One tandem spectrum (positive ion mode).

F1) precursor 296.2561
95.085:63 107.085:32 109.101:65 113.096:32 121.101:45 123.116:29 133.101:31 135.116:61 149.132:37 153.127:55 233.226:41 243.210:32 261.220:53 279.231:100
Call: Composition C18H34NO2+; not identified further. Estimated probability 1.00. RT 426 s.
Annotated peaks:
- 279.231 C18H31O2+ loss of NH3
- 261.220 C18H29O+ loss of H2O + NH3
- 243.210 C18H27+ loss of 2 H2O + NH3
- 233.226 C17H29+ loss of CH5NO2
- 153.127 C10H17O+
- 149.132 C11H17+
- 135.116 C10H15+
- 133.101 C10H13+
- 123.116 C9H15+
- 121.101 C9H13+
- 113.096 C7H13O+
- 109.101 C8H13+
- 107.085 C8H11+
- 95.085 C7H11+

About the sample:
Organism or sample type: Homo sapiens
Acquired on: LTQ Orbitrap Velos
Time: 3 hours
Method: lipidomics, positive mode
Material: Calu-3 2B4 cells
Treatment: icMERS-CoV infection
Data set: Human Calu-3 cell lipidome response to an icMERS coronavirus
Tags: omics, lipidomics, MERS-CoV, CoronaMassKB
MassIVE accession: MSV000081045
